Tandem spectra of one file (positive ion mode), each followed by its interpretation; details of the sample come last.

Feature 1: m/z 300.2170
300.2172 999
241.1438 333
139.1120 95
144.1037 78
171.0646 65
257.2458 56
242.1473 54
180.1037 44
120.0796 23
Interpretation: Ion formula C16H30NO4+; adduct and structure open. Likely class: Fatty Acyls. (p = 0.93). tR 257 s.
Peaks:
139.1120 C9H15O+
171.0646 C8H11O4+
241.1438 C13H21O4+
300.2172 precursor

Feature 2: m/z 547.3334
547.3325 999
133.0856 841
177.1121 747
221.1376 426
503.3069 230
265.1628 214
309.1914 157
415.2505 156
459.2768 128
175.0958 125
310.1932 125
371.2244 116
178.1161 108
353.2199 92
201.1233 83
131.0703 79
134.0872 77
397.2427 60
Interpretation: Ion formula C24H51O13+; adduct and structure open. Likely class: Organooxygen compounds. (p = 0.99). tR 218 s.
Peaks:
131.0703 C6H11O3+
133.0856 C6H13O3+
175.0958 C8H15O4+
177.1121 C8H17O4+
221.1376 C10H21O5+
265.1628 C12H25O6+
309.1914 C14H29O7+
397.2427 C18H37O9+
459.2768 C20H43O11+
503.3069 C22H47O12+
547.3325 precursor

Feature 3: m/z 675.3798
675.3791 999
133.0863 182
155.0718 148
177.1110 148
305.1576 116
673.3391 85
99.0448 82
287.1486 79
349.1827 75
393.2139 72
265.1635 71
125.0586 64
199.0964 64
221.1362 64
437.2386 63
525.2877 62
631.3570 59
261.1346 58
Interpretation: Ion formula C30H59O16+; adduct and structure open. Another ion of the same compound would help confirm this. (p = 0.91). tR 223 s.
Peaks:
99.0448 C5H7O2+
125.0586 C7H9O2+
133.0863 C6H13O3+
177.1110 C8H17O4+
199.0964 C10H15O4+
261.1346 C12H21O6+
265.1635 C12H25O6+
287.1486 C14H23O6+
305.1576 C14H25O7+
393.2139 C18H33O9+
437.2386 C20H37O10+
525.2877 C24H45O12+
631.3570 C28H55O15+
675.3791 precursor

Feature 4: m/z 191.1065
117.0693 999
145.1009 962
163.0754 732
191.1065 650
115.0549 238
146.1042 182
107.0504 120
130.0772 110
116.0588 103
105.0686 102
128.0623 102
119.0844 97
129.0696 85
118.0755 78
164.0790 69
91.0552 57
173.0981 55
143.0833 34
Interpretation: Ion formula C12H15O2+; adduct and structure open. (p = 1.00). tR 263 s.
Peaks:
91.0552 C7H7+
115.0549 C9H7+
117.0693 C9H9+
119.0844 C9H11+
128.0623 C10H8+•
129.0696 C10H9+
130.0772 C10H10+•
145.1009 C11H13+
163.0754 C10H11O2+
191.1065 precursor

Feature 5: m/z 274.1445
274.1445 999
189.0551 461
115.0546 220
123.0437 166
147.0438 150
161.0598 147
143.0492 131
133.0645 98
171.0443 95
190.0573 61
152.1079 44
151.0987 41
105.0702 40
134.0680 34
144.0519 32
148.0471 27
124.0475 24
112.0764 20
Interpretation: Ion formula C16H20NO3+; adduct and structure open. (p = 1.00). tR 274 s.
Peaks:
105.0702 C8H9+
112.0764 C6H10NO+
115.0546 C9H7+
123.0437 C7H7O2+
133.0645 C9H9O+
143.0492 C10H7O+
147.0438 C9H7O2+
152.1079 C9H14NO+
161.0598 C10H9O2+
171.0443 C11H7O2+
189.0551 C11H9O3+
274.1445 precursor

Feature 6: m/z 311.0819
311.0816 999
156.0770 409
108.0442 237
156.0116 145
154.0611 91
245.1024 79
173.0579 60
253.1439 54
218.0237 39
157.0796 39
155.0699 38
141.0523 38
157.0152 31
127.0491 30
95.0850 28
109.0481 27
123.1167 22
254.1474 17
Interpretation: Ion formula C12H15N4O4S+; adduct and structure open. Likely class: Benzene and substituted derivatives. (p = 1.00). tR 257 s.
Peaks:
95.0850 C7H11+
108.0442 C6H6NO+
123.1167 C9H15+
127.0491 C5H7N2O2+
154.0611 C6H8N3O2+
155.0699 C8H11O3+
156.0116 C6H6NO2S+
156.0770 C6H10N3O2+
173.0579 C9H7N3O+•
218.0237 C6H8N3O4S+
245.1024 C12H13N4O2+
311.0816 precursor

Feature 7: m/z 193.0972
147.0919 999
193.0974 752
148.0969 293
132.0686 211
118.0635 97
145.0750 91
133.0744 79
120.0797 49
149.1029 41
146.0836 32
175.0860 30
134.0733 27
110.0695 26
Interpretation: Ion C10H13N2O2+, likely [M+H]+ of C10H12N2O2; structure open. (p = 0.96). tR 188 s.
Peaks:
120.0797 C8H10N+
132.0686 C8H8N2+•
145.0750 C9H9N2+
147.0919 C9H11N2+
193.0974 precursor

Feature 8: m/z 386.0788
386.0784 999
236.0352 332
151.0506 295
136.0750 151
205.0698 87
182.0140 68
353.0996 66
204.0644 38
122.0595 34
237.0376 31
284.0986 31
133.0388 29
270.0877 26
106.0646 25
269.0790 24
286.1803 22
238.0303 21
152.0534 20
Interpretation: Ion C16H15F3N3O3S+, likely [M+H]+ of C16H14F3N3O3S; structure open. (p = 0.97). tR 222 s.
Ranked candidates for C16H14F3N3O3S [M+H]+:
Cc1c(OCC(F)(F)F)ccnc1CS(=O)c1nc2ccc(O)cc2[nH]1, p=0.15
Cc1c(OCC(F)(F)F)ccnc1CSc1nc2c(O)cc(O)cc2[nH]1 (in silico), p=0.08
something else, p=0.77
Peaks:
106.0646 C7H8N+
122.0595 C7H8NO+
133.0388 C7H5N2O+
136.0750 C8H10NO+
353.0996 C16H14F3N3O3+•
386.0784 precursor

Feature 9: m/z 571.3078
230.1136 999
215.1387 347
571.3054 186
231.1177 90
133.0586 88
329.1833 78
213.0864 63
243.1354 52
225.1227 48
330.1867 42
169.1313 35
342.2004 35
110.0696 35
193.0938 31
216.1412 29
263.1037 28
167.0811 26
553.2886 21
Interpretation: Ion C25H43N6O9+, likely [M+H]+ of C25H42N6O9; structure open. (p = 0.98). tR 187 s.
Ranked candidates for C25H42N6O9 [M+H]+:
CCC(C)C(NC(=O)C(N)CCC(=O)O)C(=O)NC(C(=O)N1CCCC1C(=O)NC(CC(N)=O)C(=O)O)C(C)C, p=0.49
something else, p=0.51
Peaks:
213.0864 C9H13N2O4+
215.1387 C10H19N2O3+
225.1227 C11H17N2O3+
230.1136 C9H16N3O4+
571.3054 precursor

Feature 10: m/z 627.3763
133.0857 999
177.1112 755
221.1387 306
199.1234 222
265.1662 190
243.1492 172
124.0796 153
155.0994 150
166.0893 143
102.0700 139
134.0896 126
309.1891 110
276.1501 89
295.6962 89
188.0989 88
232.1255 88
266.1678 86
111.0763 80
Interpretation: Not annotated. tR 266 s.

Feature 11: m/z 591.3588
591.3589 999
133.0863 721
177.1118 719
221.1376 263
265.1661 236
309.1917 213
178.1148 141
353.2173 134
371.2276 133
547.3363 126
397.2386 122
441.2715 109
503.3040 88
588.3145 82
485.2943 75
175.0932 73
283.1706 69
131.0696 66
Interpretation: Ion formula C26H55O14+; adduct and structure open. Likely class: Organooxygen compounds. (p = 1.00). tR 221 s.
Peaks:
131.0696 C6H11O3+
133.0863 C6H13O3+
177.1118 C8H17O4+
221.1376 C10H21O5+
265.1661 C12H25O6+
283.1706 C19H23O2+
309.1917 C14H29O7+
353.2173 C16H33O8+
371.2276 C16H35O9+
441.2715 C20H41O10+
485.2943 C22H45O11+
503.3040 C22H47O12+
591.3589 precursor

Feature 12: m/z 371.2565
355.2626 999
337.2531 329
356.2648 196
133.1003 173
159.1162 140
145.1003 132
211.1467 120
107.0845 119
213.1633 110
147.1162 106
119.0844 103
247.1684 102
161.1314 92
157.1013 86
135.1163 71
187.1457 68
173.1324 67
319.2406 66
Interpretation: Level 3: related to the [M+H-2H2O]+ ion of 6a,12a-Dihydroxylithocholic acid, CC(CCC(=O)O)C1CCC2C3CC(O)C4CC(O)CCC4(C)C3CC(O)C12C, with -H2 (-2.0157 Da). That gives C24H35O3+. Treat the relationship as a lead only. tR 266 s.
Peaks:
107.0845 C8H11+
133.1003 C10H13+
135.1163 C10H15+
145.1003 C11H13+
147.1162 C11H15+
157.1013 C12H13+
159.1162 C12H15+
161.1314 C12H17+
173.1324 C13H17+
211.1467 C16H19+
213.1633 C16H21+
247.1684 C16H23O2+

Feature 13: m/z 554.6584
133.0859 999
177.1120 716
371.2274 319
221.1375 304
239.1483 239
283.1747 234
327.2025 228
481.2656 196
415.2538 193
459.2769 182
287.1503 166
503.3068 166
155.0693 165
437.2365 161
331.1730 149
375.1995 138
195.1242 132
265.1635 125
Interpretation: Not annotated. tR 253 s.

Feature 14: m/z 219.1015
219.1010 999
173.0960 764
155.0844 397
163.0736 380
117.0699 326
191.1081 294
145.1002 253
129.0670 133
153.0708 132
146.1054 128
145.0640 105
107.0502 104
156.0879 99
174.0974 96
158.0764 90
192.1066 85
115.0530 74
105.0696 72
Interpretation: [M+H-H2O]+ of Ibuprofen carboxy acid (C13H16O4); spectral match. CC(Cc1ccc(C(C)C(=O)O)cc1)C(=O)O A positional isomer or stereoisomer could give the same spectrum. (Phenylpropanoids and polyketides > Phenylpropanoic acids). tR 264 s.
Peaks:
117.0699 C9H9+
145.0640 C10H9O+
145.1002 C11H13+
153.0708 C12H9+
173.0960 C12H13O+
219.1010 precursor

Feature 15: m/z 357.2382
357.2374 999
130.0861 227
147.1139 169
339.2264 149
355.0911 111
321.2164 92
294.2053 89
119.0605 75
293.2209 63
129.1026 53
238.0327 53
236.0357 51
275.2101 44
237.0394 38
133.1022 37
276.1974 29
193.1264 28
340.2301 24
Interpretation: Ion C18H33N2O5+, likely [M+H]+ of C18H32N2O5; structure open. (p = 0.92). tR 264 s.
Peaks:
119.0605 C7H7N2+
129.1026 C6H13N2O+
130.0861 C6H12NO2+
275.2101 C17H27N2O+
276.1974 C17H26NO2+
293.2209 C17H29N2O2+
294.2053 C17H28NO3+
321.2164 C18H29N2O3+
339.2264 C18H31N2O4+
357.2374 precursor

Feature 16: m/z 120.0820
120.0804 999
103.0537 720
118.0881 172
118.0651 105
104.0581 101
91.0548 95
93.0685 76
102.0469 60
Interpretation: Ion formula C8H10N+; adduct and structure open. (p = 0.91). tR 33 s.
Peaks:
91.0548 C7H7+
103.0537 C8H7+
120.0804 precursor

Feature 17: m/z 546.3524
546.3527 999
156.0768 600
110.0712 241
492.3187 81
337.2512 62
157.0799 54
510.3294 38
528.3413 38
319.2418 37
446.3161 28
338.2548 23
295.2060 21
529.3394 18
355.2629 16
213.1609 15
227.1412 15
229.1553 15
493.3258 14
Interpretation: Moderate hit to His-CA, CC(CCC(=O)NC(Cc1c[nH]cn1)C(=O)O)C1CCC2C3C(O)CC4CC(O)CCC4(C)C3CC(O)C12C; C30H47N3O6 as [M+H]+. The formula is firmer than the structure. tR 265 s.
Peaks:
110.0712 C5H8N3+
156.0768 C6H10N3O2+
213.1609 C11H21N2O2+
229.1553 C11H21N2O3+
295.2060 C21H27O+
319.2418 C24H31+
355.2629 C24H35O2+
446.3161 C29H40N3O+
493.3258 C27H45N2O6+
510.3294 C30H44N3O4+
528.3413 C30H46N3O5+
546.3527 precursor

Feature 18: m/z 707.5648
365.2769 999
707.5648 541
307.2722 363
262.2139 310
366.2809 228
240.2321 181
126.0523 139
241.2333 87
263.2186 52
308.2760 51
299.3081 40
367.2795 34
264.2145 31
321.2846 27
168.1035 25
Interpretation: Ion formula C38H76N4NaO6+; adduct and structure open. Likely class: Carboxylic acids and derivatives. (p = 0.98). tR 309 s.
Peaks:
126.0523 C4H9NNaO2+
240.2321 C15H30NO+
707.5648 precursor

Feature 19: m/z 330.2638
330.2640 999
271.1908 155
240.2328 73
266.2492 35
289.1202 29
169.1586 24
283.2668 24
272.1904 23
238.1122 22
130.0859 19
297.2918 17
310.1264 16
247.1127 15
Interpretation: Ion formula C18H36NO4+; adduct and structure open. (p = 0.93). tR 308 s.
Ranked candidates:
O-4,8-dimethylnonanoyl-(R)-carnitine, CC(C)CCCC(C)CCC(=O)OC(CC(=O)[O-])C[N+](C)(C)C as [M+H]+, p=0.10
O-4,8-dimethylnonanoyl-(R)-carnitine, CC(C)CCCC(C)CCC(=O)OC(CC(=O)O)C[N+](C)(C)C as [M]+, p=0.05
something else, p=0.85
Peaks:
130.0859 C6H12NO2+
169.1586 C11H21O+
240.2328 C15H30NO+
266.2492 C17H32NO+
271.1908 C15H27O4+
330.2640 precursor

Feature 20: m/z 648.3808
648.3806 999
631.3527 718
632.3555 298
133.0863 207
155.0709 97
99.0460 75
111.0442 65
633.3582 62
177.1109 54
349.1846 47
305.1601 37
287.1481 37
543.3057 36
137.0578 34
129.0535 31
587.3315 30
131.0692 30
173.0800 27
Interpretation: Ion C28H58NO15+, likely [M+NH4]+ of C28H54O15; structure open. (p = 0.92). tR 219 s.
Ranked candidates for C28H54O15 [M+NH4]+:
OCCOCCOCCOCCOCCOCCOC1COC2C(OCCOCCOCCOCCOCCO)COC12 (in silico), p=0.08
O=C(O)CCCCC(=O)OCCOCCOCCOCCOCCOCCOCCOCCOCCOCCOCCO, p=0.05
something else, p=0.87
Peaks:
111.0442 C6H7O2+
131.0692 C6H11O3+
133.0863 C6H13O3+
155.0709 C8H11O3+
287.1481 C14H23O6+
305.1601 C14H25O7+
349.1846 C16H29O8+
631.3527 C28H55O15+
648.3806 precursor

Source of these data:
Organism: Homo sapiens
MS platform: maXis
Study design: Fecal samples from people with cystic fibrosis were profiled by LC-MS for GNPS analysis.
Clinical group: cystic fibrosis
Material: feces
Study: CF Fecal study
